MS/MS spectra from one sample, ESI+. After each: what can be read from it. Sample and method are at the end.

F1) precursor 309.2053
strong (>30%): 309.203 [C18H29O4+ (precursor)] 291.195 [C18H27O3+ (H2O lost)] 223.132 [C13H19O3+ (C5H10O lost)] 205.122 [C13H17O2+ (C5H12O2 lost)] 127.112 [C8H15O+ (C10H14O3 lost)] 109.065 [C7H9O+] 99.044 [C5H7O2+]
medium (5-30%): 293.211 163.111 [C11H15O+ (C7H14O3 lost)] 155.106 [C9H15O2+ (C9H14O2 lost)] 145.101 [C11H13+ (C7H16O4 lost)] 135.080 [C9H11O+ (C9H18O3 lost)] 125.096 [C8H13O+ (C10H16O3 lost)] 123.081 [C8H11O+ (C10H18O3 lost)] 107.086 [C8H11+] 93.070 [C7H9+] 81.070 [C6H9+] 71.050 [C4H7O+]
Composition C18H29O4+; not identified further. Confidence 0.99. Retention 229 s.

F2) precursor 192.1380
strong (>30%): 192.138 [C12H18NO+ (precursor)] 119.049 [C8H7O+ (C4H11N lost)]
medium (5-30%): 128.019 120.052 100.076 [C5H10NO+ (C7H8 lost)]
Composition C12H18NO+; not identified further. Confidence 1.00. Retention 239 s.

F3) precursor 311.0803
strong (>30%): 311.080 [C12H15N4O4S+ (precursor)] 156.077 [C6H10N3O2+ (C6H5NO2S lost)] 156.011 [C6H6NO2S+ (C6H9N3O2 lost)] 108.045 [C6H6NO+]
medium (5-30%): 245.103 [C12H13N4O2+ (H2O2S lost)] 218.023 [C6H8N3O4S+ (C6H7N lost)] 175.148 127.112 107.086 92.050 [C6H6N+]
weak (<5%): 193.158 157.080 157.015 155.106 155.069 125.096 123.080 99.081
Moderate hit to Sulfadimethoxine, Nc1ccc(S(=O)(=O)Nc2cc(OC)nc(OC)n2)cc1; C12H14N4O4S as [M+H]+. The formula is firmer than the structure. The isomer Sulfadoxine (COc1ncnc(NS(=O)(=O)c2ccc(N)cc2)c1OC) fits about as well. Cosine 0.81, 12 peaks. Retention 204 s.

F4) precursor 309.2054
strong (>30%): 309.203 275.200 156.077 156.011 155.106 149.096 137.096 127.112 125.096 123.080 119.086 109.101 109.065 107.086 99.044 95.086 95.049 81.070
Unknown. Retention 206 s.

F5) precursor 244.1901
strong (>30%): 226.180 [C13H24NO2+ (H2O lost)]
medium (5-30%): 227.183 208.169 [C13H22NO+ (2 H2O lost)] 189.112 180.174 [C12H22N+ (CH2O2 + H2O lost)] 163.148 [C12H19+ (CH7NO3 lost)] 125.096 [C8H13O+ (C5H13NO2 lost)] 121.101 [C9H13+ (C4H13NO3 lost)] 107.086 [C8H11+ (C5H15NO3 lost)] 97.101 [C7H13+ (C6H13NO3 lost)] 97.065 [C6H9O+ (C7H17NO2 lost)] 95.086 [C7H11+ (C6H15NO3 lost)] 93.070 [C7H9+ (C6H17NO3 lost)] 83.086 [C6H11+ (C7H15NO3 lost)] 81.070 [C6H9+ (C7H17NO3 lost)] 74.097 [C4H12N+ (C9H14O3 lost)] 67.055 [C5H7+ (C8H19NO3 lost)] 55.055 [C4H7+ (C9H19NO3 lost)]
Likely formula C13H25NO3 ([M+H]+, ion C13H26NO3+). Likely class: Fatty Acyls. Confidence 0.95. Retention 230 s.
Chance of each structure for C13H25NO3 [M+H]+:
13-amino-13-oxotridecanoic acid, NC(=O)CCCCCCCCCCCC(=O)O (in silico): 0.21
none of these: 0.79

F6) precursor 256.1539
strong (>30%): 163.075 [C10H11O2+ (C3H11NO2 lost)] 105.034 [C7H5O+ (C6H17NO3 lost)]
medium (5-30%): 164.078
weak (<5%): 106.037 59.050
Likely formula C13H18O4 ([M+NH4]+, ion C13H22NO4+). Likely class: Benzene and substituted derivatives. Confidence 0.97. Retention 228 s.
Chance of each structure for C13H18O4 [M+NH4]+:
1-(2-hydroxypropoxy)propan-2-yl benzoate, CC(O)COCC(C)OC(=O)c1ccccc1: 0.28
1-(1-hydroxypropan-2-yloxy)propan-2-yl benzoate, CC(CO)OCC(C)OC(=O)c1ccccc1: 0.09
2-(2-hydroxypropoxy)propyl benzoate, CC(O)COC(C)COC(=O)c1ccccc1: 0.07
2-(1-hydroxypropan-2-yloxy)propyl benzoate, CC(CO)OC(C)COC(=O)c1ccccc1: 0.03
none of these: 0.53

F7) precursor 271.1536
strong (>30%): 271.154 [C14H23O5+ (precursor)] 215.143 173.132 [C13H17+ (CH6O5 lost)] 151.112 [C10H15O+ (C4H8O4 lost)] 145.101 [C11H13+ (C3H10O5 lost)] 133.101 [C10H13+ (C4H10O5 lost)] 127.075 [C7H11O2+ (C7H12O3 lost)] 109.101 [C8H13+ (C6H10O5 lost)]
medium (5-30%): 253.143 [C14H21O4+ (H2O lost)] 237.148 131.086 [C10H11+ (C4H12O5 lost)] 107.086 [C8H11+ (C6H12O5 lost)] 105.070 [C8H9+ (C6H14O5 lost)] 99.044 [C5H7O2+ (C9H16O3 lost)] 93.070 [C7H9+ (C7H14O5 lost)] 91.055 [C7H7+ (C7H16O5 lost)] 81.070 [C6H9+ (C8H14O5 lost)] 67.055 [C5H7+]
Composition C14H23O5+; not identified further. Confidence 0.99. Retention 205 s.

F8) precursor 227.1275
strong (>30%): 227.127 [C12H19O4+ (precursor)] 163.111 [C11H15O+ (CH2O2 + H2O lost)] 145.101 [C11H13+ (CH6O4 lost)] 135.117 [C10H15+ (C2H4O4 lost)] 95.086 [C7H11+ (C5H8O4 lost)]
medium (5-30%): 209.117 [C12H17O3+ (H2O lost)] 181.122 [C11H17O2+ (CH2O2 lost)] 164.115 136.120 121.101 [C9H13+ (C3H6O4 lost)] 119.086 [C9H11+ (C3H8O4 lost)] 107.086 [C8H11+ (C4H8O4 lost)] 107.049 [C7H7O+ (C5H12O3 lost)] 93.070 [C7H9+ (C5H10O4 lost)] 83.086 [C6H11+ (C6H8O4 lost)] 81.070 [C6H9+ (C6H10O4 lost)] 79.055 [C6H7+ (C6H12O4 lost)] 67.055 [C5H7+ (C7H12O4 lost)]
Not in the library, but it fragments like Dodecanedioic acid (O=C(O)CCCCCCCCCCC(=O)O) offset by -4.0313 = -H4. Ion C12H19O4+, neutral C12H18O4. The scaffold is a hypothesis. Retention 212 s.

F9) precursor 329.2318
strong (>30%): 295.190 [C17H27O4+ (CH6O lost)] 275.200 [C18H27O2+ (3 H2O lost)] 211.169 [C13H23O2+ (C5H10O3 lost)] 209.117 193.159 [C13H21O+ (C5H12O4 lost)] 189.127 169.086 [C9H13O3+ (C9H20O2 lost)] 165.127 [C11H17O+ (C7H16O4 lost)] 155.106 [C9H15O2+ (C9H18O3 lost)] 149.096 [C10H13O+ (C8H20O4 lost)] 141.091 [C8H13O2+ (C10H20O3 lost)] 127.112 [C8H15O+] 127.075 [C7H11O2+] 125.096 [C8H13O+] 123.081 [C8H11O+] 107.086 [C8H11+] 95.086 [C7H11+] 71.050 [C4H7O+]
Best ion formula, uncertain: C18H33O5+. Confidence 0.87. Retention 208 s.

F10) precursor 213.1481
strong (>30%): 149.132 [C11H17+ (CH2O2 + H2O lost)] 95.086 [C7H11+ (C5H10O3 lost)] 93.070 [C7H9+ (C5H12O3 lost)] 83.086 [C6H11+ (C6H10O3 lost)] 81.070 [C6H9+ (C6H12O3 lost)] 67.055 [C5H7+ (C7H14O3 lost)]
medium (5-30%): 161.132 159.117 [C12H15+ (3 H2O lost)] 135.117 [C10H15+ (C2H6O3 lost)] 133.101 [C10H13+ (C2H8O3 lost)] 121.101 [C9H13+ (C3H8O3 lost)] 109.101 [C8H13+ (C4H8O3 lost)] 107.086 [C8H11+ (C4H10O3 lost)] 97.065 [C6H9O+ (C6H12O2 lost)] 91.055 [C7H7+ (C5H14O3 lost)] 85.065 [C5H9O+ (C7H12O2 lost)] 79.055 [C6H7+ (C6H14O3 lost)] 69.071 [C5H9+ (C7H12O3 lost)]
Composition C12H21O3+; not identified further. Confidence 1.00. Retention 231 s.
Chance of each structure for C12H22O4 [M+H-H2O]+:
Dodecanedioic acid, O=C(O)CCCCCCCCCCC(=O)O: 0.13
none of these: 0.87

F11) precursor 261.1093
strong (>30%): 261.109 [C13H18NaO4+ (precursor)] 167.143 99.044 [C5H7O2+ (C8H11NaO2 lost)]
medium (5-30%): 227.163 149.132 [C11H17+ (C2HNaO4 lost)] 121.101 [C9H13+ (C4H5NaO4 lost)] 109.101 [C8H13+ (C5H5NaO4 lost)] 107.086 [C8H11+ (C5H7NaO4 lost)] 91.887 90.977 80.948 71.050 [C4H7O+ (C9H11NaO3 lost)]
weak (<5%): 230.286 208.171 135.011 123.081 [C8H11O+ (C5H7NaO3 lost)] 100.048 95.086
Likely formula C13H18O4 ([M+Na]+, ion C13H18NaO4+). This ion alone may not settle the call. Confidence 0.93. Retention 237 s.

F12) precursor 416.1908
strong (>30%): 149.060 [C9H9O2+]
medium (5-30%): 233.101 [C10H17O6+ (C9H13NO3 lost)] 193.086 [C11H13O3+] 153.091 [C9H13O2+] 151.112 [C10H15O+] 150.063 145.049 [C6H9O4+] 125.096 [C8H13O+] 123.080 [C8H11O+] 109.101 [C8H13+] 107.086 [C8H11+] 105.034 [C7H5O+] 99.044 [C5H7O2+] 95.086 [C7H11+] 93.070 [C7H9+] 89.060 [C4H9O2+] 74.097 71.050 [C4H7O+]
Likely formula C19H26O9 ([M+NH4]+, ion C19H30NO9+). Confidence 0.92. Retention 227 s.
Chance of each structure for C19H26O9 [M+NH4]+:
O=C(CCC(=O)OCCOCCOC(=O)c1ccccc1)OCCOCCO (in silico): 0.11
none of these: 0.89

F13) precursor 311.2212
strong (>30%): 209.117 [C12H17O3+ (C6H14O lost)] 169.122 [C10H17O2+ (C8H14O2 lost)] 155.106 [C9H15O2+ (C9H16O2 lost)] 127.112 [C8H15O+ (C10H16O3 lost)] 125.096 [C8H13O+ (C10H18O3 lost)] 107.086 [C8H11+]
medium (5-30%): 295.190 [C17H27O4+ (CH4 lost)] 293.210 [C18H29O3+ (H2O lost)] 193.158 [C13H21O+ (C5H10O3 lost)] 189.127 175.148 [C13H19+ (C5H12O4 lost)] 123.080 [C8H11O+ (C10H20O3 lost)] 109.101 [C8H13+] 99.081 [C6H11O+] 99.044 [C5H7O2+] 95.086 [C7H11+] 93.070 [C7H9+] 71.050 [C4H7O+]
Composition C18H31O4+; not identified further. Confidence 1.00. Retention 217 s.

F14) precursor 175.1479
strong (>30%): 175.148 [C13H19+ (precursor)] 133.101 [C10H13+ (C3H6 lost)] 119.086 [C9H11+ (C4H8 lost)]
medium (5-30%): 148.018 147.117 [C11H15+ (C2H4 lost)] 134.104 125.003 120.089 107.086 [C8H11+ (C5H8 lost)] 106.992 105.070 [C8H9+ (C5H10 lost)] 95.086 [C7H11+ (C6H8 lost)] 93.070 [C7H9+ (C6H10 lost)] 91.055 [C7H7+ (C6H12 lost)] 81.070 [C6H9+ (C7H10 lost)] 69.071 [C5H9+ (C8H10 lost)]
weak (<5%): 128.951 97.008
Composition C13H19+; not identified further. Confidence 1.00. Retention 220 s.

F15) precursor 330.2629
strong (>30%): 295.226 277.216 [C18H29O2+ (2 H2O + NH3 lost)] 209.117 173.117 [C9H17O3+ (C9H19NO lost)] 155.106 [C9H15O2+ (C9H21NO2 lost)] 149.132 [C11H17+ (C7H19NO4 lost)] 125.096 [C8H13O+] 109.101 [C8H13+] 107.086 [C8H11+] 95.086 [C7H11+] 93.070 [C7H9+] 81.070 [C6H9+] 67.055 [C5H7+]
medium (5-30%): 195.138 165.127 [C11H17O+ (C7H19NO3 lost)] 139.112 [C9H15O+ (C9H21NO3 lost)] 133.101 [C10H13+ (C8H23NO4 lost)] 99.081 [C6H11O+]
Likely formula C18H32O4 ([M+NH4]+, ion C18H36NO4+). Confidence 0.96. Retention 231 s.

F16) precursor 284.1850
strong (>30%): 267.158 249.148 [C15H21O3+ (H2O + NH3 lost)] 217.081 191.106 [C12H15O2+ (C3H11NO2 lost)] 183.101 [C10H15O3+ (C5H11NO lost)] 139.112 [C9H15O+ (C6H11NO3 lost)] 121.101 [C9H13+ (C6H13NO4 lost)] 101.060 [C5H9O2+ (C10H17NO2 lost)] 99.044 [C5H7O2+ (C10H19NO2 lost)] 93.070 [C7H9+ (C8H17NO4 lost)] 81.070 [C6H9+] 74.097
medium (5-30%): 231.138 [C15H19O2+ (2 H2O + NH3 lost)] 171.117 [C13H15+ (C2H11NO4 lost)] 129.055 [C6H9O3+ (C9H17NO lost)] 119.086 [C9H11+ (C6H15NO4 lost)] 95.086 [C7H11+ (C8H15NO4 lost)] 83.050 [C5H7O+]
Composition C15H26NO4+; not identified further. Confidence 1.00. Retention 216 s.

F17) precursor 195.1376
strong (>30%): 149.132 [C11H17+ (CH2O2 lost)] 135.117 [C10H15+ (C2H4O2 lost)] 133.101 [C10H13+ (C2H6O2 lost)] 93.070 [C7H9+ (C5H10O2 lost)] 81.070 [C6H9+ (C6H10O2 lost)] 79.055 [C6H7+ (C6H12O2 lost)] 67.055 [C5H7+ (C7H12O2 lost)]
medium (5-30%): 195.138 [C12H19O2+ (precursor)] 177.127 [C12H17O+ (H2O lost)] 159.117 [C12H15+ (2 H2O lost)] 121.101 [C9H13+ (C3H6O2 lost)] 113.964 107.086 [C8H11+ (C4H8O2 lost)] 95.086 [C7H11+ (C5H8O2 lost)] 91.055 [C7H7+ (C5H12O2 lost)] 83.086 [C6H11+ (C6H8O2 lost)] 81.034 [C5H5O+ (C7H14O lost)] 69.070 [C5H9+ (C7H10O2 lost)]
Composition C12H19O2+; not identified further. Confidence 1.00. Retention 231 s.

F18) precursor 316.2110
strong (>30%): 281.174 [C16H25O4+ (H2O + NH3 lost)] 263.164 [C16H23O3+ (2 H2O + NH3 lost)] 245.153 [C16H21O2+ (H9NO3 lost)] 195.101 177.091 155.106 [C9H15O2+ (C7H15NO3 lost)] 127.112 [C8H15O+ (C8H15NO4 lost)]
medium (5-30%): 282.178 246.157 183.102 [C10H15O3+ (C6H15NO2 lost)] 151.112 [C10H15O+ (C6H15NO4 lost)] 149.096 [C10H13O+ (C6H17NO4 lost)] 137.096 [C9H13O+ (C7H17NO4 lost)] 135.081 [C9H11O+ (C7H19NO4 lost)] 125.096 [C8H13O+ (C8H17NO4 lost)] 99.044 [C5H7O2+] 74.097 71.050 [C4H7O+]
Likely formula C16H26O5 ([M+NH4]+, ion C16H30NO5+). Confidence 0.97. Retention 214 s.

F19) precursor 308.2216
strong (>30%): 308.221 [C18H30NO3+ (precursor)]
medium (5-30%): 291.195 [C18H27O3+ (NH3 lost)] 290.211 [C18H28NO2+ (H2O lost)] 209.154 [C13H21O2+ (C5H9NO lost)] 205.122 [C13H17O2+ (C5H13NO lost)] 187.111 163.112 [C11H15O+ (C7H15NO2 lost)] 149.096 [C10H13O+ (C8H17NO2 lost)] 127.112 [C8H15O+ (C10H15NO2 lost)] 127.075 [C7H11O2+ (C11H19NO lost)] 125.096 [C8H13O+ (C10H17NO2 lost)] 123.081 [C8H11O+ (C10H19NO2 lost)] 109.065 [C7H9O+ (C11H21NO2 lost)] 107.086 [C8H11+] 105.070 [C8H9+] 99.044 [C5H7O2+] 95.086 [C7H11+] 81.070 [C6H9+]
Composition C18H30NO3+; not identified further. Confidence 0.96. Retention 210 s.

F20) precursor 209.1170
strong (>30%): 163.111 [C11H15O+ (CH2O2 lost)] 149.060 [C9H9O2+ (C3H8O lost)] 145.101 [C11H13+ (CH2O2 + H2O lost)] 135.117 [C10H15+ (C2H2O3 lost)] 107.086 [C8H11+ (C4H6O3 lost)] 95.086 [C7H11+ (C5H6O3 lost)] 93.070 [C7H9+ (C5H8O3 lost)] 81.070 [C6H9+ (C6H8O3 lost)] 79.055 [C6H7+ (C6H10O3 lost)]
medium (5-30%): 121.101 [C9H13+ (C3H4O3 lost)] 119.086 [C9H11+ (C3H6O3 lost)] 117.070 [C9H9+ (C3H8O3 lost)] 107.049 [C7H7O+ (C5H10O2 lost)] 105.034 [C7H5O+ (C5H12O2 lost)] 99.044 83.086 67.055 [C5H7+ (C7H10O3 lost)] 55.055 [C4H7+ (C8H10O3 lost)]
Level 3: related to the [M+H]+ ion of Dihydroactinidiolide, CC1(C)CCCC2(C)OC(=O)C=C12, with +CO (+27.9949 Da). Ion C12H17O3+, neutral C12H16O3. Treat the relationship as a lead only. Retention 212 s.

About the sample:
Organism or sample type: Homo sapiens
Acquired on: Q Exactive
Study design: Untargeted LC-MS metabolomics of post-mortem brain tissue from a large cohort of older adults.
Material: brain tissue
Dataset: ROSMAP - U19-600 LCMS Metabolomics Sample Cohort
Keywords: brain
